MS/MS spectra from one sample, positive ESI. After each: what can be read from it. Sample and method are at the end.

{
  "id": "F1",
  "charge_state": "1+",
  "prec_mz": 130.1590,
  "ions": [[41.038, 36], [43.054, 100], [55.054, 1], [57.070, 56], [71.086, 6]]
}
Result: The ion is C8H20N+. (p = 1.00). Elutes at 187 s.
Fragment ions: m/z 71.086 C5H11+ (loss of C3H9N) | m/z 57.070 C4H9+ (loss of C4H11N) | m/z 43.054 C3H7+ (loss of C5H13N) | m/z 41.038 C3H5+ (loss of C5H15N)

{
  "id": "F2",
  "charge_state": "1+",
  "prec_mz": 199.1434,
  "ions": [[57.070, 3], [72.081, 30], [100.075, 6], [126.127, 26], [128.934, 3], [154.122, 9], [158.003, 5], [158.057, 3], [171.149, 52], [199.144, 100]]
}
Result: The ion is C10H19N2O2+. (p = 1.00). Elutes at 146 s.
Fragment ions: m/z 199.144 C10H19N2O2+ precursor | m/z 171.149 C9H19N2O+ (loss of CO) | m/z 154.122 C9H16NO+ (loss of CH3NO) | m/z 126.127 C8H16N+ (loss of C2H3NO2) | m/z 100.075 C5H10NO+ (loss of C5H9NO) | m/z 72.081 C4H10N+ (loss of C6H9NO2) | m/z 57.070 C4H9+ (loss of C6H10N2O2)

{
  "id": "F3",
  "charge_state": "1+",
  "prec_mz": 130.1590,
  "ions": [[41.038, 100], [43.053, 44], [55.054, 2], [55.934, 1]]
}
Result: The ion is C8H20N+. (p = 1.00). Elutes at 192 s.
Fragment ions: m/z 43.053 C3H7+ (loss of C5H13N) | m/z 41.038 C3H5+ (loss of C5H15N)

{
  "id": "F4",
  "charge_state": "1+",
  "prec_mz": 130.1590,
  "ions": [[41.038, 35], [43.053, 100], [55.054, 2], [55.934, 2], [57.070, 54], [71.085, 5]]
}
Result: The ion is C8H20N+. Class: Organonitrogen compounds. (p = 1.00). Elutes at 194 s.
Fragment ions: m/z 71.085 C5H11+ (loss of C3H9N) | m/z 57.070 C4H9+ (loss of C4H11N) | m/z 43.053 C3H7+ (loss of C5H13N) | m/z 41.038 C3H5+ (loss of C5H15N)

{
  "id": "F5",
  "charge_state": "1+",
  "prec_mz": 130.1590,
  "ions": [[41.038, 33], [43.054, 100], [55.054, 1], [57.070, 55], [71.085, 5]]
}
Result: The ion is C8H20N+. (p = 1.00). Elutes at 193 s.
Fragment ions: m/z 71.085 C5H11+ (loss of C3H9N) | m/z 57.070 C4H9+ (loss of C4H11N) | m/z 43.054 C3H7+ (loss of C5H13N) | m/z 41.038 C3H5+ (loss of C5H15N)

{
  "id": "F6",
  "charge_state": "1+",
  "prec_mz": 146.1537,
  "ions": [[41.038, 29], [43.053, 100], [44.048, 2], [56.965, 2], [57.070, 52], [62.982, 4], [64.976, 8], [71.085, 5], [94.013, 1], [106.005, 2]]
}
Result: The ion is C8H20NO+. (p = 1.00). Elutes at 194 s.
Fragment ions: m/z 71.085 C5H11+ (loss of C3H9NO) | m/z 57.070 C4H9+ (loss of C4H11NO) | m/z 43.053 C3H7+ (loss of C5H13NO) | m/z 41.038 C3H5+ (loss of C5H15NO)

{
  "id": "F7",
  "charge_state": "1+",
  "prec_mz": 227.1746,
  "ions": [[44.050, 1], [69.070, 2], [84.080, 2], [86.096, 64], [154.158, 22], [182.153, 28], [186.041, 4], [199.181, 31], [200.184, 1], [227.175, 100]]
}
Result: Likely formula C12H22N2O2 ([M+H]+, ion C12H23N2O2+). (p = 0.96). Elutes at 189 s.
Chance of each structure for C12H22N2O2 [M+H]+: Cyclo(L-leucyl-leucyl), CC(C)CC1NC(=O)C(CC(C)C)NC1=O (51%) | Cyclo-(Leu-Ile), CCC(C)C1N=C(O)C(CC(C)C)N=C1O (4%) | other (45%)
Fragment ions: m/z 227.175 C12H23N2O2+ precursor | m/z 199.181 C11H23N2O+ (loss of CO) | m/z 182.153 C11H20NO+ (loss of CH3NO) | m/z 154.158 C10H20N+ (loss of C2H3NO2) | m/z 86.096 C5H12N+ (loss of C7H11NO2)

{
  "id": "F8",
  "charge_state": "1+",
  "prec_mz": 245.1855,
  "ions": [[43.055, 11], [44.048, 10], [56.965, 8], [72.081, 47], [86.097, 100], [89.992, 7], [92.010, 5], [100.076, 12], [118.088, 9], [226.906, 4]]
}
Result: Likely formula C12H24N2O3 ([M+H]+, ion C12H25N2O3+). (p = 0.98). Elutes at 139 s.
Chance of each structure for C12H24N2O3 [M+H]+: Leucylleucine, CC(C)CC(N)C(=O)NC(CC(C)C)C(=O)O (14%) | CC(C)CC(N)CC(=O)NC(C(=O)O)C(C)C (in silico) (7%) | other (79%)
Fragment ions: m/z 100.076 C5H10NO+ (loss of C7H15NO2) | m/z 86.097 C5H12N+ (loss of C7H13NO3) | m/z 72.081 C4H10N+ (loss of C8H15NO3) | m/z 43.055 C3H7+

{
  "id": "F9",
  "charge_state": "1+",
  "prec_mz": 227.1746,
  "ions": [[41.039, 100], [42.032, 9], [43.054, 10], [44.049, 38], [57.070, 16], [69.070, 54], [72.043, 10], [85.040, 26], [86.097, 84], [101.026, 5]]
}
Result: Likely formula C12H22N2O2 ([M+H]+, ion C12H23N2O2+). (p = 0.98). Elutes at 186 s.
Chance of each structure for C12H22N2O2 [M+H]+: Cyclo(L-leucyl-leucyl), CC(C)CC1NC(=O)C(CC(C)C)NC1=O (15%) | Cyclo-(Leu-Ile), CCC(C)C1N=C(O)C(CC(C)C)N=C1O (10%) | other (75%)
Fragment ions: m/z 86.097 C5H12N+ (loss of C7H11NO2) | m/z 85.040 C3H5N2O+ (loss of C9H18O) | m/z 69.070 C5H9+ (loss of C7H14N2O2) | m/z 57.070 C4H9+ (loss of C8H14N2O2) | m/z 44.049 C2H6N+ (loss of C10H17NO2) | m/z 43.054 C3H7+ (loss of C9H16N2O2) | m/z 41.039 C3H5+ (loss of C9H18N2O2)

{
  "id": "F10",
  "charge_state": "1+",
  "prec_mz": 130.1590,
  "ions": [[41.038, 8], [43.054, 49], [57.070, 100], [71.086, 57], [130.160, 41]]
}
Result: The ion is C8H20N+. (p = 1.00). Elutes at 187 s.
Fragment ions: m/z 130.160 C8H20N+ precursor | m/z 71.086 C5H11+ (loss of C3H9N) | m/z 57.070 C4H9+ (loss of C4H11N) | m/z 43.054 C3H7+ (loss of C5H13N) | m/z 41.038 C3H5+ (loss of C5H15N)

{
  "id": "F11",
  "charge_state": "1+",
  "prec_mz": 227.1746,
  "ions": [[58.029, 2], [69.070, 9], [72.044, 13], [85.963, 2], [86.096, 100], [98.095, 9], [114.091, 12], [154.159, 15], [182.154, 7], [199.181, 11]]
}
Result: The ion is C12H23N2O2+. Class: Carboxylic acids and derivatives. (p = 1.00). Elutes at 192 s.
Fragment ions: m/z 199.181 C11H23N2O+ (loss of CO) | m/z 182.154 C11H20NO+ (loss of CH3NO) | m/z 154.159 C10H20N+ (loss of C2H3NO2) | m/z 114.091 C6H12NO+ (loss of C6H11NO) | m/z 86.096 C5H12N+ (loss of C7H11NO2) | m/z 72.044 C3H6NO+ (loss of C9H17NO) | m/z 69.070 C5H9+ (loss of C7H14N2O2)

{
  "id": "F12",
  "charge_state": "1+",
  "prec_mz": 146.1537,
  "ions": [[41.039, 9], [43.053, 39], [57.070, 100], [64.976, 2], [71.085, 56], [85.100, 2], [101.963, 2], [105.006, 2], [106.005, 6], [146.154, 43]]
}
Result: The ion is C8H20NO+. (p = 1.00). Elutes at 194 s.
Fragment ions: m/z 146.154 C8H20NO+ precursor | m/z 71.085 C5H11+ (loss of C3H9NO) | m/z 57.070 C4H9+ (loss of C4H11NO) | m/z 43.053 C3H7+ (loss of C5H13NO) | m/z 41.039 C3H5+ (loss of C5H15NO)

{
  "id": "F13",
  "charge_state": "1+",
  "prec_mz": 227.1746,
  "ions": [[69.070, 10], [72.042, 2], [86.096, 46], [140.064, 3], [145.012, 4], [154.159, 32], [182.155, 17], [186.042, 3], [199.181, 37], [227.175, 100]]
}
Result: The ion is C12H23N2O2+. (p = 1.00). Elutes at 186 s.
Fragment ions: m/z 227.175 C12H23N2O2+ precursor | m/z 199.181 C11H23N2O+ (loss of CO) | m/z 182.155 C11H20NO+ (loss of CH3NO) | m/z 154.159 C10H20N+ (loss of C2H3NO2) | m/z 86.096 C5H12N+ (loss of C7H11NO2) | m/z 69.070 C5H9+ (loss of C7H14N2O2)

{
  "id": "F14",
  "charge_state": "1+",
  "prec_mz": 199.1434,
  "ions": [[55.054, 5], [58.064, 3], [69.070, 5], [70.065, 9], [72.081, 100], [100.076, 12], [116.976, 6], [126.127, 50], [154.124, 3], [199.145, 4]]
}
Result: The ion is C10H19N2O2+. Class: Carboxylic acids and derivatives. (p = 1.00). Elutes at 146 s.
Fragment ions: m/z 199.145 C10H19N2O2+ precursor | m/z 126.127 C8H16N+ (loss of C2H3NO2) | m/z 100.076 C5H10NO+ (loss of C5H9NO) | m/z 72.081 C4H10N+ (loss of C6H9NO2) | m/z 70.065 C4H8N+ (loss of C6H11NO2) | m/z 69.070 C5H9+ (loss of C5H10N2O2) | m/z 55.054 C4H7+ (loss of C6H12N2O2)

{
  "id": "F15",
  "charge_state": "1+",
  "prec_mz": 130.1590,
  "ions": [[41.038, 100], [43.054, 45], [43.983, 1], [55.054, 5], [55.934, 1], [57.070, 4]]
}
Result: The ion is C8H20N+. Class: Organonitrogen compounds. (p = 1.00). Elutes at 193 s.
Fragment ions: m/z 55.054 C4H7+ (loss of C4H13N) | m/z 43.054 C3H7+ (loss of C5H13N) | m/z 41.038 C3H5+ (loss of C5H15N)

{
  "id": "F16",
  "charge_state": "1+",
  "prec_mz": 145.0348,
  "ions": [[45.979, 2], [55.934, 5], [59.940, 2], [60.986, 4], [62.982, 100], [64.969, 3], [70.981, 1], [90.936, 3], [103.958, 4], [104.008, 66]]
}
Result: Unassigned. Elutes at 140 s.

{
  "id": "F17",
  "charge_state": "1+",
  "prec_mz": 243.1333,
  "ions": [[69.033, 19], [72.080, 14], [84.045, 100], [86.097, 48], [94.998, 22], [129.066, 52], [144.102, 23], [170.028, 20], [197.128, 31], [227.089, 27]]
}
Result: Likely formula C11H18N2O4 ([M+H]+, ion C11H19N2O4+). (p = 0.94). Elutes at 135 s.
Chance of each structure for C11H18N2O4 [M+H]+: Pyroglutamylleucine, CC(C)CC(NC(=O)C1CCC(=O)N1)C(=O)O (11%) | PyroglutamylIsoleucine, CCC(C)C(NC(=O)C1CCC(=O)N1)C(=O)O (4%) | CC=C(NC=O)C(=O)NC(CC(C)C)C(=O)O (in silico) (3%) | other (82%)
Fragment ions: m/z 197.128 C10H17N2O2+ (loss of CH2O2) | m/z 144.102 C7H14NO2+ (loss of C4H5NO2) | m/z 129.066 C5H9N2O2+ (loss of C6H10O2) | m/z 86.097 C5H12N+ (loss of C6H7NO4) | m/z 84.045 C4H6NO+ (loss of C7H13NO3) | m/z 72.080 C4H10N+ (loss of C7H9NO4) | m/z 69.033 C4H5O+ (loss of C7H14N2O3)

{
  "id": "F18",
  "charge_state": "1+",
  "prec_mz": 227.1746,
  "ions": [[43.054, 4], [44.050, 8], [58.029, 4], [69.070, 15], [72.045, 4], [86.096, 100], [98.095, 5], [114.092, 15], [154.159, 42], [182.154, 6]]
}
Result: The ion is C12H23N2O2+. (p = 1.00). Elutes at 189 s.
Fragment ions: m/z 182.154 C11H20NO+ (loss of CH3NO) | m/z 154.159 C10H20N+ (loss of C2H3NO2) | m/z 114.092 C6H12NO+ (loss of C6H11NO) | m/z 86.096 C5H12N+ (loss of C7H11NO2) | m/z 72.045 C3H6NO+ (loss of C9H17NO) | m/z 69.070 C5H9+ (loss of C7H14N2O2) | m/z 44.050 C2H6N+ (loss of C10H17NO2)

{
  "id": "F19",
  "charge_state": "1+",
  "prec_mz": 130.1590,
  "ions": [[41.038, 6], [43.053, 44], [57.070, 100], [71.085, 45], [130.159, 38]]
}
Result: The ion is C8H20N+. Class: Organonitrogen compounds. (p = 1.00). Elutes at 194 s.
Fragment ions: m/z 130.159 C8H20N+ precursor | m/z 71.085 C5H11+ (loss of C3H9N) | m/z 57.070 C4H9+ (loss of C4H11N) | m/z 43.053 C3H7+ (loss of C5H13N) | m/z 41.038 C3H5+ (loss of C5H15N)

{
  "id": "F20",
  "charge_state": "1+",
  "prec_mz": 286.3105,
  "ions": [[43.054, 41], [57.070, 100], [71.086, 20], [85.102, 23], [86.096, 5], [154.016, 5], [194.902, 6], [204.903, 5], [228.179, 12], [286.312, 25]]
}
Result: The ion is C18H40NO+. (p = 0.93). Elutes at 191 s.
Fragment ions: m/z 286.312 C18H40NO+ precursor | m/z 86.096 C5H12N+ | m/z 85.102 C6H13+ | m/z 71.086 C5H11+ | m/z 57.070 C4H9+ | m/z 43.054 C3H7+

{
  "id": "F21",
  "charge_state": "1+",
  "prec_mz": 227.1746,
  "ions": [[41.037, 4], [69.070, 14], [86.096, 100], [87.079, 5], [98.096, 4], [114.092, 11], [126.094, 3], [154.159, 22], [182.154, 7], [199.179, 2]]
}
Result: The ion is C12H23N2O2+. (p = 1.00). Elutes at 193 s.
Fragment ions: m/z 182.154 C11H20NO+ (loss of CH3NO) | m/z 154.159 C10H20N+ (loss of C2H3NO2) | m/z 114.092 C6H12NO+ (loss of C6H11NO) | m/z 98.096 C6H12N+ (loss of C6H11NO2) | m/z 86.096 C5H12N+ (loss of C7H11NO2) | m/z 69.070 C5H9+ (loss of C7H14N2O2)

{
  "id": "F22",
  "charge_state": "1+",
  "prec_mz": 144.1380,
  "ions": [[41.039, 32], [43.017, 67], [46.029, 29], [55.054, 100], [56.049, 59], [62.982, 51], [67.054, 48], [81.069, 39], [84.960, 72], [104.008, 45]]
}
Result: Likely formula C8H17NO ([M+H]+, ion C8H18NO+). (p = 0.92). Elutes at 163 s.
Chance of each structure for C8H17NO [M+H]+: 8-aminooctanal, NCCCCCCCC=O (4%) | 2-aminooct-4-en-1-ol, CCCC=CCC(N)CO (3%) | Pseudoconhydrine, CCCC1CCC(O)CN1 (3%) | other (90%)
Fragment ions: m/z 81.069 C6H9+ (loss of C2H9NO) | m/z 67.054 C5H7+ (loss of C3H11NO) | m/z 56.049 C3H6N+ (loss of C5H12O) | m/z 55.054 C4H7+ (loss of C4H11NO) | m/z 46.029 CH4NO+ (loss of C7H14) | m/z 43.017 C2H3O+ (loss of C6H15N) | m/z 41.039 C3H5+ (loss of C5H13NO)

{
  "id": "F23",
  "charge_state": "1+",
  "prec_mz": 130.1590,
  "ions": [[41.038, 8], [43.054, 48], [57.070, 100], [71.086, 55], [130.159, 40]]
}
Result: The ion is C8H20N+. (p = 1.00). Elutes at 189 s.
Fragment ions: m/z 130.159 C8H20N+ precursor | m/z 71.086 C5H11+ (loss of C3H9N) | m/z 57.070 C4H9+ (loss of C4H11N) | m/z 43.054 C3H7+ (loss of C5H13N) | m/z 41.038 C3H5+ (loss of C5H15N)

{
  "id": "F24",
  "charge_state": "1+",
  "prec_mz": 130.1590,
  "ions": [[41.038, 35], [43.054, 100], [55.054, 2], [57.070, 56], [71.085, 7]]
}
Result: The ion is C8H20N+. (p = 1.00). Elutes at 185 s.
Fragment ions: m/z 71.085 C5H11+ (loss of C3H9N) | m/z 57.070 C4H9+ (loss of C4H11N) | m/z 43.054 C3H7+ (loss of C5H13N) | m/z 41.038 C3H5+ (loss of C5H15N)

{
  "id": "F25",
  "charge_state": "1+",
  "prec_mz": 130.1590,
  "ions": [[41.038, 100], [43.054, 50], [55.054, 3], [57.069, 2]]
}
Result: The ion is C8H20N+. (p = 1.00). Elutes at 189 s.
Fragment ions: m/z 43.054 C3H7+ (loss of C5H13N) | m/z 41.038 C3H5+ (loss of C5H15N)

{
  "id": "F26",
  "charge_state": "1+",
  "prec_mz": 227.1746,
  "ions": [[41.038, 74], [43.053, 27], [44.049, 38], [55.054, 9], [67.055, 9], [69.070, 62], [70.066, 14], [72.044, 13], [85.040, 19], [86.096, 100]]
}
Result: Likely formula C12H22N2O2 ([M+H]+, ion C12H23N2O2+). (p = 0.98). Elutes at 188 s.
Chance of each structure for C12H22N2O2 [M+H]+: Cyclo(L-leucyl-leucyl), CC(C)CC1NC(=O)C(CC(C)C)NC1=O (15%) | Cyclo-(Leu-Ile), CCC(C)C1N=C(O)C(CC(C)C)N=C1O (10%) | other (75%)
Fragment ions: m/z 86.096 C5H12N+ (loss of C7H11NO2) | m/z 85.040 C3H5N2O+ (loss of C9H18O) | m/z 72.044 C3H6NO+ (loss of C9H17NO) | m/z 70.066 C4H8N+ (loss of C8H15NO2) | m/z 69.070 C5H9+ (loss of C7H14N2O2) | m/z 67.055 C5H7+ (loss of C7H16N2O2) | m/z 55.054 C4H7+ (loss of C8H16N2O2) | m/z 44.049 C2H6N+ (loss of C10H17NO2) | m/z 43.053 C3H7+ (loss of C9H16N2O2) | m/z 41.038 C3H5+ (loss of C9H18N2O2)

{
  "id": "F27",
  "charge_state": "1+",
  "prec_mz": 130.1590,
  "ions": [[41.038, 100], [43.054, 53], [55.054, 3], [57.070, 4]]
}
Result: The ion is C8H20N+. Class: Organonitrogen compounds. (p = 1.00). Elutes at 187 s.
Fragment ions: m/z 43.054 C3H7+ (loss of C5H13N) | m/z 41.038 C3H5+ (loss of C5H15N)

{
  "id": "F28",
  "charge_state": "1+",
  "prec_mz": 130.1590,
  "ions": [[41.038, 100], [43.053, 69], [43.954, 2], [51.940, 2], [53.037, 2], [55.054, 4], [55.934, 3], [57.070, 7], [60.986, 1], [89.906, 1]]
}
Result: The ion is C8H20N+. (p = 1.00). Elutes at 194 s.
Fragment ions: m/z 57.070 C4H9+ (loss of C4H11N) | m/z 55.054 C4H7+ (loss of C4H13N) | m/z 43.053 C3H7+ (loss of C5H13N) | m/z 41.038 C3H5+ (loss of C5H15N)

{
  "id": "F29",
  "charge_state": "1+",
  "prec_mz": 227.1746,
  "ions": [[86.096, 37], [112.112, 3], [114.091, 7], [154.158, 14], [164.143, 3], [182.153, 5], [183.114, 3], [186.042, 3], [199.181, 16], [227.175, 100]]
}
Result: Likely formula C12H22N2O2 ([M+H]+, ion C12H23N2O2+). (p = 0.97). Elutes at 193 s.
Chance of each structure for C12H22N2O2 [M+H]+: Cyclo(L-leucyl-leucyl), CC(C)CC1NC(=O)C(CC(C)C)NC1=O (51%) | Cyclo-(Leu-Ile), CCC(C)C1N=C(O)C(CC(C)C)N=C1O (4%) | other (45%)
Fragment ions: m/z 227.175 C12H23N2O2+ precursor | m/z 199.181 C11H23N2O+ (loss of CO) | m/z 183.114 C9H15N2O2+ (loss of C3H8) | m/z 182.153 C11H20NO+ (loss of CH3NO) | m/z 164.143 C11H18N+ (loss of CH5NO2) | m/z 154.158 C10H20N+ (loss of C2H3NO2) | m/z 114.091 C6H12NO+ (loss of C6H11NO) | m/z 112.112 C7H14N+ (loss of C5H9NO2) | m/z 86.096 C5H12N+ (loss of C7H11NO2)

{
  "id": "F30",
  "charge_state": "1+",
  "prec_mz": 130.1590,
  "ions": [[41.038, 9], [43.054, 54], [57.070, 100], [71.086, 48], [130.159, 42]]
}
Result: The ion is C8H20N+. (p = 1.00). Elutes at 185 s.
Fragment ions: m/z 130.159 C8H20N+ precursor | m/z 71.086 C5H11+ (loss of C3H9N) | m/z 57.070 C4H9+ (loss of C4H11N) | m/z 43.054 C3H7+ (loss of C5H13N) | m/z 41.038 C3H5+ (loss of C5H15N)

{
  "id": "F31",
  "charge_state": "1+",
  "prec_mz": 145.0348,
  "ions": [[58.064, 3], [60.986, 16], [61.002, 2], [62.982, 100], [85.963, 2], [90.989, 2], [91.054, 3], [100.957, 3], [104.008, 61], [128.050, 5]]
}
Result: No annotation. Elutes at 183 s.

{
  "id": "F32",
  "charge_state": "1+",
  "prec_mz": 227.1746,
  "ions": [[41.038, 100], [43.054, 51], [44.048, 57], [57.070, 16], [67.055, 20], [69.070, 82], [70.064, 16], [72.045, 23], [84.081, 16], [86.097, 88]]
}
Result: Likely formula C12H22N2O2 ([M+H]+, ion C12H23N2O2+). (p = 0.98). Elutes at 190 s.
Chance of each structure for C12H22N2O2 [M+H]+: Cyclo(L-leucyl-leucyl), CC(C)CC1NC(=O)C(CC(C)C)NC1=O (15%) | Cyclo-(Leu-Ile), CCC(C)C1N=C(O)C(CC(C)C)N=C1O (10%) | other (75%)
Fragment ions: m/z 86.097 C5H12N+ (loss of C7H11NO2) | m/z 84.081 C5H10N+ (loss of C7H13NO2) | m/z 72.045 C3H6NO+ (loss of C9H17NO) | m/z 70.064 C4H8N+ (loss of C8H15NO2) | m/z 69.070 C5H9+ (loss of C7H14N2O2) | m/z 67.055 C5H7+ (loss of C7H16N2O2) | m/z 57.070 C4H9+ (loss of C8H14N2O2) | m/z 44.048 C2H6N+ (loss of C10H17NO2) | m/z 43.054 C3H7+ (loss of C9H16N2O2) | m/z 41.038 C3H5+ (loss of C9H18N2O2)

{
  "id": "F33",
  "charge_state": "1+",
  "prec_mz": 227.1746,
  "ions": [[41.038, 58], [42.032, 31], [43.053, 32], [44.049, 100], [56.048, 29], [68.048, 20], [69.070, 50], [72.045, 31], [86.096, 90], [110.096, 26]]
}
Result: Likely formula C12H22N2O2 ([M+H]+, ion C12H23N2O2+). (p = 0.96). Elutes at 192 s.
Chance of each structure for C12H22N2O2 [M+H]+: Cyclo(L-leucyl-leucyl), CC(C)CC1NC(=O)C(CC(C)C)NC1=O (15%) | Cyclo-(Leu-Ile), CCC(C)C1N=C(O)C(CC(C)C)N=C1O (10%) | other (75%)
Fragment ions: m/z 110.096 C7H12N+ (loss of C5H11NO2) | m/z 86.096 C5H12N+ (loss of C7H11NO2) | m/z 72.045 C3H6NO+ (loss of C9H17NO) | m/z 69.070 C5H9+ (loss of C7H14N2O2) | m/z 44.049 C2H6N+ (loss of C10H17NO2) | m/z 43.053 C3H7+ (loss of C9H16N2O2) | m/z 41.038 C3H5+ (loss of C9H18N2O2)

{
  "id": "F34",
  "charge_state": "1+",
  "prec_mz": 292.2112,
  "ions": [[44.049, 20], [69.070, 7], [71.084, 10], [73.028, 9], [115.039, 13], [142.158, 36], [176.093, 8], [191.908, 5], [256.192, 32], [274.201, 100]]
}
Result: Likely formula C14H29NO5 ([M+H]+, ion C14H30NO5+). (p = 0.97). Elutes at 179 s.
Fragment ions: m/z 274.201 C14H28NO4+ (loss of H2O) | m/z 142.158 C9H20N+ (loss of C5H10O5) | m/z 115.039 C5H7O3+ (loss of C9H23NO2) | m/z 73.028 C3H5O2+ | m/z 69.070 C5H9+ | m/z 44.049 C2H6N+

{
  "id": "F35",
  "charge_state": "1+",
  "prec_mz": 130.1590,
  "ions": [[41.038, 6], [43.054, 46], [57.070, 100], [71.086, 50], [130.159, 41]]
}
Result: The ion is C8H20N+. (p = 1.00). Elutes at 192 s.
Fragment ions: m/z 130.159 C8H20N+ precursor | m/z 71.086 C5H11+ (loss of C3H9N) | m/z 57.070 C4H9+ (loss of C4H11N) | m/z 43.054 C3H7+ (loss of C5H13N) | m/z 41.038 C3H5+ (loss of C5H15N)

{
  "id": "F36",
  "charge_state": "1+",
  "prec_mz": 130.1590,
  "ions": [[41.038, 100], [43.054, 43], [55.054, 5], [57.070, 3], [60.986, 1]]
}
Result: The ion is C8H20N+. (p = 1.00). Elutes at 185 s.
Fragment ions: m/z 55.054 C4H7+ (loss of C4H13N) | m/z 43.054 C3H7+ (loss of C5H13N) | m/z 41.038 C3H5+ (loss of C5H15N)

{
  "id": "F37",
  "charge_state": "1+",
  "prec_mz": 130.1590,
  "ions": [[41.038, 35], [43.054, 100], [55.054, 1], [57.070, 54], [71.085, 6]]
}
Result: The ion is C8H20N+. Class: Organonitrogen compounds. (p = 1.00). Elutes at 189 s.
Fragment ions: m/z 71.085 C5H11+ (loss of C3H9N) | m/z 57.070 C4H9+ (loss of C4H11N) | m/z 43.054 C3H7+ (loss of C5H13N) | m/z 41.038 C3H5+ (loss of C5H15N)

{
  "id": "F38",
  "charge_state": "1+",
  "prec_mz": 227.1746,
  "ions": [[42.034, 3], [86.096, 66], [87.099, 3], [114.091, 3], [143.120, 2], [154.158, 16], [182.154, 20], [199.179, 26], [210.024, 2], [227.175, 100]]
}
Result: Likely formula C12H22N2O2 ([M+H]+, ion C12H23N2O2+). (p = 0.97). Elutes at 192 s.
Chance of each structure for C12H22N2O2 [M+H]+: Cyclo(L-leucyl-leucyl), CC(C)CC1NC(=O)C(CC(C)C)NC1=O (51%) | Cyclo-(Leu-Ile), CCC(C)C1N=C(O)C(CC(C)C)N=C1O (4%) | other (45%)
Fragment ions: m/z 227.175 C12H23N2O2+ precursor | m/z 199.179 C11H23N2O+ (loss of CO) | m/z 182.154 C11H20NO+ (loss of CH3NO) | m/z 154.158 C10H20N+ (loss of C2H3NO2) | m/z 114.091 C6H12NO+ (loss of C6H11NO) | m/z 86.096 C5H12N+ (loss of C7H11NO2) | m/z 42.034 C2H4N+ (loss of C10H19NO2)

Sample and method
Source: Phaeobacter piscinae
Instrument: 6540 Q-TOF LC/MS
Sample: time: 17 h; strain: S26; genome: PRJNA266107
Data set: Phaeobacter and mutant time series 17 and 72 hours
Tags: Marine, Bacteria, Phaeobacter, Tropodithietic acid
Repository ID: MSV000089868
